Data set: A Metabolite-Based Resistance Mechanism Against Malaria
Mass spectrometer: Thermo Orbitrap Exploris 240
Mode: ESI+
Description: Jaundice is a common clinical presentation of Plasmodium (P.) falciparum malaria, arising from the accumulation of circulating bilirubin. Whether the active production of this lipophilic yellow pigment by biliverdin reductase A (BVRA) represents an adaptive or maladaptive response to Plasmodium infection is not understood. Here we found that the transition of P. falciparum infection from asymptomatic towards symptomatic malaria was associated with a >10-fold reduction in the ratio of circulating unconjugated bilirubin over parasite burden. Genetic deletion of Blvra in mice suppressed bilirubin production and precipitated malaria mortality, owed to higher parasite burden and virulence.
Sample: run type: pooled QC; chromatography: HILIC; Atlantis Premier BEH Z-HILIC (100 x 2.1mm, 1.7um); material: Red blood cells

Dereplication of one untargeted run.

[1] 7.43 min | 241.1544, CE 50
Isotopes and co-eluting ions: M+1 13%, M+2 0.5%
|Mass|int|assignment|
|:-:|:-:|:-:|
|58.065|238|C3H8N+|
|70.065|28|C4H8N+|
|84.081|91|C5H10N+|
|98.096|12|C6H12N+|
|128.107|32|C7H14NO+|
|144.102|12|C7H14NO2+ (C5H7NO lost)|
|168.102|9||
|196.097|55|C10H14NO3+ (C2H7N lost)|
|241.155|999|C12H21N2O3+ (precursor)|
Assignment: Composition C12H21N2O3+; not identified further. Likely class: Carboxylic acids and derivatives. Estimated probability 1.00.
Possible structures (probability): 0.30 N,N-dimethyl-prolyl-proline, C[N+]1(C)CCCC1C(=O)N1CCCC1C(=O)O as [M]+ | 0.03 CN(C)CCC=CC(=O)N1CCCC1C(=O)O as [M+H]+ (in silico) | 0.67 something else

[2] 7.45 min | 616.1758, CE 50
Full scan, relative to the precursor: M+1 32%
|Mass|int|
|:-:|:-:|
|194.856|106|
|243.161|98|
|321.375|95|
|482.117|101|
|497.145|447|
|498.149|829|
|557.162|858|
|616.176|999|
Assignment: Unassigned.

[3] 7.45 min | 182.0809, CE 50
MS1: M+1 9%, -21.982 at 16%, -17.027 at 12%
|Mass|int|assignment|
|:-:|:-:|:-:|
|48.019|87||
|91.054|273|C7H7+ (C2H5NO3 lost)|
|111.092|99||
|119.049|468|C8H7O+ (CH5NO2 lost)|
|123.044|504|C7H7O2+ (C2H5NO lost)|
|136.076|999|C8H10NO+ (CH2O2 lost)|
|139.123|175||
|147.046|129||
|165.055|182|C9H9O3+ (NH3 lost)|
Assignment: C9H11NO3, seen as [M+H]+. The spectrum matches Tyrosine, NC(Cc1ccc(O)cc1)C(=O)O (MSI level 2). Belongs to Organic acids and derivatives > Carboxylic acids and derivatives.

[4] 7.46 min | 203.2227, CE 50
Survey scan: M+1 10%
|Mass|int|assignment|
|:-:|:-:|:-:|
|58.065|148|C3H8N+|
|72.081|120|C4H10N+|
|84.081|450|C5H10N+|
|100.076|158||
|112.112|999||
|129.139|429|C7H17N2+ (*CCCCNCCCN)|
Assignment: Spermine, C10H26N4, [M+H]+, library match (level 2). SMILES NCCCNCCCCNCCCN

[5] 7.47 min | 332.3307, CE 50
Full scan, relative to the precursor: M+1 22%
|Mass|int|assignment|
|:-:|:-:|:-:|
|58.065|409|C3H8N+|
|91.054|999|C7H7+|
|240.268|245|C16H34N+ (C7H8 lost)|
|332.331|831|C23H42N+ (precursor)|
Assignment: Benzyl-dimethyl-tetradecylammonium, CCCCCCCCCCCCCC[N+](C)(C)Cc1ccccc1 or a close isomer (C23H42N, [M]+). Likely class: Benzene and substituted derivatives. Estimated probability 0.97.
Possible structures for C23H42N [M]+ (probability): 0.97 Benzyl-dimethyl-tetradecylammonium, CCCCCCCCCCCCCC[N+](C)(C)Cc1ccccc1 | 0.03 something else

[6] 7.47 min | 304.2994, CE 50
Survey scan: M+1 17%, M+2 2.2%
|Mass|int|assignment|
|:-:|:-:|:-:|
|58.065|427|C3H8N+|
|91.054|999|C7H7+|
|212.237|240|C14H30N+ (C7H8 lost)|
|304.299|568|C21H38N+ (precursor)|
Assignment: Composition C21H38N+; not identified further. Likely class: Benzene and substituted derivatives. Estimated probability 1.00.

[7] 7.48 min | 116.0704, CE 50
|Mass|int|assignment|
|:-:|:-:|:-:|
|45.050|37||
|70.065|999|C4H8N+ pyrrolinium (proline/pyrrolidine immonium)|
|72.081|153|C4H10N+ (CO2 lost)|
|73.084|43||
|116.070|287|C5H10NO2+ (precursor)|
Assignment: Best structure, with high confidence: Proline, O=C(O)C1CCCN1 (C5H9NO2, [M+H]+). Likely class: Carboxylic acids and derivatives. Estimated probability 0.96.
Possible structures for C5H9NO2 [M+H]+ (probability): 0.96 Proline, O=C(O)C1CCCN1 | 0.04 something else

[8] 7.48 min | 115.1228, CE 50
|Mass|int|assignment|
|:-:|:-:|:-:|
|43.039|53||
|45.969|51||
|55.054|236|C4H7+ (C2H8N2 lost)|
|70.065|119|C4H8N+ (C2H7N lost)|
|72.081|999|C4H10N+ (C2H5N lost)|
|98.096|71|C6H12N+ (NH3 lost)|
|115.123|122|C6H15N2+ (precursor)|
Assignment: Likely formula C6H14N2 ([M+H]+, ion C6H15N2+). Estimated probability 0.74.
Possible structures for C6H14N2 [M+H]+ (probability): 0.05 2,4,5-trimethylimidazolidine, CC1NC(C)C(C)N1 | 0.04 2-methyl-1,3-diazepane, CC1NCCCCN1 | 0.04 N'-ethenylbutane-1,4-diamine, C=CNCCCCN | 0.03 2-(aziridin-1-yl)-2-methylpropan-1-amine, CC(C)(CN)N1CC1 | 0.84 something else

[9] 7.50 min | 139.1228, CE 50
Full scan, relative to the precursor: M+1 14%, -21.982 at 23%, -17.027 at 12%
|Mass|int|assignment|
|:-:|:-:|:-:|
|42.034|51|C2H4N+ (C6H11N lost)|
|54.029|51||
|70.065|88|C4H8N+ (C4H7N lost)|
|92.110|147||
|98.097|77|C6H12N+ (C2H3N lost)|
|111.092|159|C6H11N2+ (C2H4 lost)|
|139.123|999|C8H15N2+ (precursor)|
Assignment: Composition C8H15N2+; not identified further. Estimated probability 1.00.

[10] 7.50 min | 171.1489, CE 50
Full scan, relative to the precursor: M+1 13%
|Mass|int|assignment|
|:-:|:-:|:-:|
|46.065|999|C2H8N+|
|55.054|467|C4H7+|
|72.044|719|C3H6NO+ (C6H13N lost)|
|74.988|294||
|89.071|680|C3H9N2O+ (C6H10 lost)|
|101.069|501||
|129.064|555||
Assignment: Likely formula C9H18N2O ([M+H]+, ion C9H19N2O+). Likely class: Organic carbonic acids and derivatives. Estimated probability 0.95.
Possible structures for C9H18N2O [M+H]+ (probability): 0.30 3-Cyclohexyl-1,1-dimethylurea, CN(C)C(=O)NC1CCCCC1 | 0.70 something else

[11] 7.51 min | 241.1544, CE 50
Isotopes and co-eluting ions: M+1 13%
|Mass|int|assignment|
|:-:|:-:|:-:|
|58.065|245|C3H8N+|
|70.065|29|C4H8N+|
|84.081|91|C5H10N+|
|98.096|19|C6H12N+|
|128.107|36|C7H14NO+|
|144.102|13|C7H14NO2+ (C5H7NO lost)|
|168.102|7||
|196.097|51|C10H14NO3+ (C2H7N lost)|
|241.155|999|C12H21N2O3+ (precursor)|
Assignment: Composition C12H21N2O3+; not identified further. Likely class: Carboxylic acids and derivatives. Estimated probability 1.00.
Possible structures (probability): 0.30 N,N-dimethyl-prolyl-proline, C[N+]1(C)CCCC1C(=O)N1CCCC1C(=O)O as [M]+ | 0.03 CN(C)CCC=CC(=O)N1CCCC1C(=O)O as [M+H]+ (in silico) | 0.67 something else

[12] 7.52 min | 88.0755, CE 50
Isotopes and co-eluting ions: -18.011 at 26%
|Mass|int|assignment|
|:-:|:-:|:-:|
|43.018|189|C2H3O+ (C2H7N lost)|
|43.054|127|C3H7+ (CH3NO lost)|
|70.065|556|C4H8N+ (H2O lost)|
|88.075|999|C4H10NO+ (precursor)|
Assignment: Likely formula C4H9NO ([M+H]+, ion C4H10NO+). Estimated probability 0.93.
Possible structures for C4H9NO [M+H]+ (probability): 0.19 3-aminobutan-2-one, CC(=O)C(C)N | 0.81 something else

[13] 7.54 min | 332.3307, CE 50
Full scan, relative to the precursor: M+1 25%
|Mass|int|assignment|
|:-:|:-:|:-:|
|58.065|376|C3H8N+|
|91.054|999|C7H7+|
|240.268|245|C16H34N+ (C7H8 lost)|
|332.331|575|C23H42N+ (precursor)|
Assignment: Benzyl-dimethyl-tetradecylammonium, CCCCCCCCCCCCCC[N+](C)(C)Cc1ccccc1 or a close isomer (C23H42N, [M]+). Likely class: Benzene and substituted derivatives. Estimated probability 0.97.
Possible structures for C23H42N [M]+ (probability): 0.97 Benzyl-dimethyl-tetradecylammonium, CCCCCCCCCCCCCC[N+](C)(C)Cc1ccccc1 | 0.03 something else

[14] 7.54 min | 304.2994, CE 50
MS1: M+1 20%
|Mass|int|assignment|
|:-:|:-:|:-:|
|58.065|387|C3H8N+|
|91.054|999|C7H7+|
|212.237|215|C14H30N+ (C7H8 lost)|
|304.300|813|C21H38N+ (precursor)|
Assignment: Benzododecinium, CCCCCCCCCCCC[N+](C)(C)Cc1ccccc1 or a close isomer (C21H38N, [M]+). Likely class: Benzene and substituted derivatives. Estimated probability 0.97.
Possible structures for C21H38N [M]+ (probability): 0.97 Benzododecinium, CCCCCCCCCCCC[N+](C)(C)Cc1ccccc1 | 0.03 something else

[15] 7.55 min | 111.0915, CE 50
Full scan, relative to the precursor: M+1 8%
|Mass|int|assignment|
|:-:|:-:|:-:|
|70.065|208|C4H8N+ (C2H3N lost)|
|76.056|12||
|86.030|12||
|111.092|999|C6H11N2+ (precursor)|
Assignment: Composition C6H11N2+; not identified further. Estimated probability 0.99.

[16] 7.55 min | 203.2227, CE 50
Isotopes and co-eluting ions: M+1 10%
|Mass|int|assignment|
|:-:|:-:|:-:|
|58.065|209|C3H8N+|
|72.081|165|C4H10N+|
|84.081|542|C5H10N+|
|95.863|102||
|112.112|999||
|129.139|514|C7H17N2+ (*CCCCNCCCN)|
|153.125|110||
Assignment: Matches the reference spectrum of Spermine. Formula C10H26N4, ion [M+H]+, structure NCCCNCCCCNCCCN.

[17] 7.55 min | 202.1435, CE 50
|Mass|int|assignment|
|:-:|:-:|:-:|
|58.065|225|C3H8N+|
|142.123|429|C8H16NO+ (C2H4O2 lost)|
|202.144|999|C10H20NO3+ (precursor)|
Assignment: Composition C10H20NO3+; not identified further. Estimated probability 0.99.

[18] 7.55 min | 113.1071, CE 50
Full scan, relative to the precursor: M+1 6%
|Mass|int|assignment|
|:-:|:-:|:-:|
|52.013|48||
|70.065|175|C4H8N+ (C2H5N lost)|
|79.947|53||
|96.081|152|C6H10N+ (NH3 lost)|
|113.107|999|C6H13N2+ (precursor)|
Assignment: Likely formula C6H12N2 ([M+H]+, ion C6H13N2+). Estimated probability 0.93.
Possible structures for C6H12N2 [M+H]+ (probability): 0.06 2,4,5-trimethyl-2,3-dihydro-1H-imidazole, CC1=C(C)NC(C)N1 | 0.04 5,6-dimethyl-1,2,3,6-tetrahydropyrazine, CC1=NCCNC1C | 0.04 2,4-dimethyl-1,2,3,4-tetrahydropyrimidine, CC1C=CNC(C)N1 | 0.86 something else

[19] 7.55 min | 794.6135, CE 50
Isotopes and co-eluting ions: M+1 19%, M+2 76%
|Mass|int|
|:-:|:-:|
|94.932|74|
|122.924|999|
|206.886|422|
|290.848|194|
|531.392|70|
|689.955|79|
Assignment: No confident match or formula.

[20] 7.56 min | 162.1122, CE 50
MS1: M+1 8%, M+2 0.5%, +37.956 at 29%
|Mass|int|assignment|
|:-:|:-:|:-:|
|43.018|157|C2H3O+|
|57.033|40|C3H5O+|
|58.065|16|C3H8N+|
|59.073|13||
|60.081|374|C3H10N+|
|61.028|17|C2H5O2+|
|85.028|191|C4H5O2+ (C3H11NO lost)|
|102.091|140|C5H12NO+ (C2H4O2 lost)|
|103.039|383|C4H7O3+ (C3H9N lost)|
|162.112|999|C7H16NO3+ (precursor)|
Assignment: Composition C7H16NO3+; not identified further. Likely class: Organonitrogen compounds. Estimated probability 1.00.
